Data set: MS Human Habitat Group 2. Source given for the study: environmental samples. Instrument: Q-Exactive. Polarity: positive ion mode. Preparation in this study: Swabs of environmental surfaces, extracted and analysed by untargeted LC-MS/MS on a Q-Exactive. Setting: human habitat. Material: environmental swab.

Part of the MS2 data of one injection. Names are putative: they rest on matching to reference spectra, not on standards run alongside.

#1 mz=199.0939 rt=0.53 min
93.070/19 C7H9+,
95.050/44 C6H7O+,
97.065/18 C6H9O+,
99.044/27 C5H7O2+,
100.076/16,
109.065/15 C7H9O+ loss of C3H6O3,
111.081/15 C7H11O+ loss of C3H4O3,
121.066/14,
123.044/14 C7H7O2+ loss of C3H8O2,
131.974/13,
135.081/21 C9H11O+ loss of CH2O2 + H2O,
138.091/18,
139.075/33 C8H11O2+ loss of C2H4O2,
140.047/13 C7H8O3+•,
141.054/13 C7H9O3+ loss of C3H6O,
153.092/13,
153.104/14,
173.014/14,
181.087/27,
181.101/18,
191.023/15,
199.097/100 C10H15O4+ precursor
Annotation: Ion formula C10H15O4+; adduct and structure open. (p = 0.92)

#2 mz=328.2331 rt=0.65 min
87.045/10 C4H7O2+,
89.060/92 C4H9O2+,
90.064/5,
120.081/12,
132.081/7,
133.086/75 C6H13O3+,
134.089/6,
166.086/9 C9H12NO2+,
177.112/26 C8H17O4+,
178.086/5,
187.030/4,
195.123/5 C8H19O5+,
239.149/5 C10H23O6+ loss of C4H11NO,
244.101/4,
264.123/11,
283.175/100 C12H27O7+ loss of C2H7N,
284.178/17,
292.118/20,
293.123/4,
310.128/26,
311.131/6,
328.232/6 C14H34NO7+ precursor
Annotation: C14H34NO7+; most likely C14H30O7 as [M+NH4]+. No structure assigned. Class: Organooxygen compounds. (p = 0.92).
Ranked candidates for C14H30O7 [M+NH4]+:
  CCOCCOCCOCCOCCOCCOCCO: 0.12
  CCC(O)COCCOCCOCCOCCOCCO: 0.03
  something else: 0.85

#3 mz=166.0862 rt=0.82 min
79.055/3,
81.070/3,
84.960/11,
85.065/3,
93.070/4,
102.971/2,
103.054/4 C8H7+ loss of CH5NO2,
107.049/3,
107.086/6 C8H11+ loss of CHNO2,
109.065/8 C7H9O+ loss of C2H3NO,
120.081/100 C8H10N+ loss of CH2O2,
121.065/4,
121.084/10,
121.101/3,
123.044/2,
123.081/6,
125.060/4,
125.096/3,
131.049/3,
149.060/5 C9H9O2+ loss of NH3,
149.096/3,
166.086/5 C9H12NO2+ precursor
Annotation: Ion formula C9H12NO2+; adduct and structure open. (p = 1.00)

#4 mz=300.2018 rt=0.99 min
86.098/3,
87.045/4,
89.060/100 C4H9O2+,
90.064/5,
95.051/3,
99.045/3,
102.092/27,
107.071/3,
123.117/6 C9H15+,
125.097/3,
133.086/60 C6H13O3+,
134.089/5,
177.112/22,
180.092/3,
195.126/3,
198.150/3,
228.162/4,
239.152/5,
241.104/7,
256.042/2,
283.175/49 C12H27O7+ loss of NH3,
284.183/8
Annotation: Ion formula C12H30NO7+; adduct and structure open. Class: Organooxygen compounds. (p = 1.00)

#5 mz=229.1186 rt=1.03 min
84.045/67 C4H6NO+,
85.048/4,
86.097/12 C5H12N+,
95.086/2,
107.086/3,
114.092/6,
115.095/5,
116.071/17 C5H10NO2+,
118.086/59 C5H12NO2+,
119.090/4,
123.081/3,
125.060/3,
138.091/9 C8H12NO+ loss of C2H5NO3,
150.091/2,
151.075/10,
155.118/6 C8H15N2O+ loss of C2H2O3,
169.086/14,
183.113/100 C9H15N2O2+ loss of CH2O2,
184.116/13,
211.081/2,
211.108/4 C10H15N2O3+ loss of H2O,
229.118/15 C10H17N2O4+ precursor
Annotation: Tentative: Pyroglutamylvaline (C10H16N2O4, [M+H]+), CC(C)C(NC(=O)C1CCC(=O)N1)C(=O)O, or a close isomer. Belongs to Organic acids and derivatives > Carboxylic acids and derivatives.

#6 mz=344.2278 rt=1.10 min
87.045/5 C4H7O2+,
89.060/100 C4H9O2+,
90.064/5,
102.092/23,
107.072/2,
114.093/2,
123.117/6 C9H15+,
133.086/74 C6H13O3+,
134.089/6,
177.112/17 C8H17O4+,
178.117/2,
181.051/2,
193.051/1,
195.124/1,
212.164/14 C12H22NO2+,
221.142/2,
239.150/4,
283.180/4,
285.253/7,
327.165/2,
327.201/41 C14H31O8+ loss of NH3,
328.205/9
Annotation: Ion formula C14H34NO8+; adduct and structure open. Class: Organooxygen compounds. (p = 1.00)

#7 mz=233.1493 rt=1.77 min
83.086/10 C6H11+,
85.040/58 C3H5N2O+,
86.097/8 C5H12N+,
95.086/14 C7H11+,
98.024/14 C4H4NO2+,
99.044/7 C5H7O2+,
103.050/6 C3H7N2O2+,
109.101/9 C8H13+,
111.081/11 C7H11O+,
115.050/17 C4H7N2O2+,
137.096/5 C9H13O+ loss of CH8N2O3,
139.075/15 C8H11O2+ loss of C2H10N2O2,
143.070/5 C7H11O3+ loss of C3H10N2O,
154.122/36 C9H16NO+ loss of CH5NO3,
155.106/12 C9H15O2+ loss of CH6N2O2,
156.138/5 C9H18NO+ loss of CH3NO3,
157.088/9,
172.133/26 C9H18NO2+ loss of CH3NO2,
174.149/6 C9H20NO2+ loss of CHNO2,
199.096/6,
217.109/5,
233.149/100 C10H21N2O4+ precursor
Annotation: Ion formula C10H21N2O4+; adduct and structure open. (p = 0.99)

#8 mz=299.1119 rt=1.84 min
89.060/13 C4H9O2+,
95.050/11 C6H7O+,
99.044/10 C5H7O2+,
178.062/10,
182.057/10,
185.081/18 C9H13O4+,
192.078/28 C11H12O3+•,
194.057/100 C10H10O4+•,
195.061/14,
197.080/22 C10H13O4+,
208.072/12 C11H12O4+•,
209.081/44 C11H13O4+ loss of C3H6O3,
220.072/12 C12H12O4+•,
223.059/10,
223.096/18 C12H15O4+ loss of C2H4O3,
228.159/15,
235.096/19 C13H15O4+ loss of CH2O2 + H2O,
236.068/14 C12H12O5+•,
251.091/35 C13H15O5+ loss of CH4O2,
259.065/14,
263.091/17 C14H15O5+ loss of 2 H2O,
268.070/12
Annotation: Ion formula C14H19O7+; adduct and structure open. (p = 0.98)

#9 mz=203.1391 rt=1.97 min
79.055/8 C6H7+,
81.070/8 C6H9+,
83.050/6 C5H7O+,
85.040/15 C3H5N2O+,
87.056/24 C3H7N2O+,
89.035/27 C2H5N2O2+,
99.081/19 C6H11O+,
107.086/11 C8H11+ loss of CH8N2O3,
114.128/35 C7H16N+ loss of C2H3NO3,
123.081/17,
124.112/7 C8H14N+ loss of CH5NO3,
125.096/16,
141.091/6 C8H13O2+ loss of CH6N2O,
142.123/63 C8H16NO+ loss of CH3NO2,
143.107/14 C8H15O2+ loss of CH4N2O,
151.075/6,
161.065/6,
168.102/7 C9H14NO2+ loss of H2O + NH3,
169.086/6,
183.078/7,
187.097/14,
203.139/100 C9H19N2O3+ precursor
Annotation: Ion formula C9H19N2O3+; adduct and structure open. (p = 0.99)

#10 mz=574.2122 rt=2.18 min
81.034/2,
85.029/2,
109.030/2,
123.045/2,
127.040/1,
137.060/7 C8H9O2+,
140.048/2,
147.044/5 C9H7O2+,
155.070/4,
165.056/2,
179.070/5 C10H11O3+,
181.049/100 C9H9O4+,
182.053/11,
193.088/2,
197.080/4 C10H13O4+,
199.060/8 C9H11O5+,
215.142/3,
325.092/8 C15H17O8+,
326.101/2,
343.103/6 C15H19O9+,
344.111/2,
515.217/1
Annotation: C25H36NO14+; most likely C25H32O14 as [M+NH4]+. No structure assigned. Class: Tannins. (p = 0.98)

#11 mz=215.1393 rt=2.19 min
81.070/3,
83.086/3,
85.040/5 C3H5N2O+,
91.055/3,
93.070/3,
95.086/16 C7H11+,
97.101/3,
109.101/21 C8H13+,
119.086/5 C9H11+ loss of CH8N2O3,
125.096/3,
126.128/2,
136.112/3,
137.096/19 C9H13O+ loss of CH6N2O2,
154.122/100 C9H16NO+ loss of CH3NO2,
155.106/29 C9H15O2+ loss of CH4N2O,
155.126/12,
156.101/3,
156.110/2,
172.133/35 C9H18NO2+ loss of HNCO,
173.136/4,
197.129/3,
215.139/42 C10H19N2O3+ precursor
Annotation: Ion formula C10H19N2O3+; adduct and structure open. (p = 1.00)

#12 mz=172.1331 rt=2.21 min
81.070/5 C6H9+ loss of C3H9NO2,
83.086/4 C6H11+ loss of C3H7NO2,
91.055/7 C7H7+ loss of C2H11NO2,
93.070/6 C7H9+ loss of C2H9NO2,
95.086/11 C7H11+ loss of C2H7NO2,
107.086/3,
109.101/45 C8H13+ loss of CH5NO2,
110.105/5,
111.081/4,
111.117/5 C8H15+ loss of CH3NO2,
119.086/10 C9H11+ loss of 2 H2O + NH3,
125.096/4,
130.122/3,
131.049/6,
131.085/7,
136.112/6 C9H14N+ loss of 2 H2O,
137.096/12 C9H13O+ loss of H2O + NH3,
143.106/3,
145.101/3,
154.122/100 C9H16NO+ loss of H2O,
155.126/11,
172.133/35 C9H18NO2+ precursor
Annotation: Ion formula C9H18NO2+; adduct and structure open. (p = 1.00)
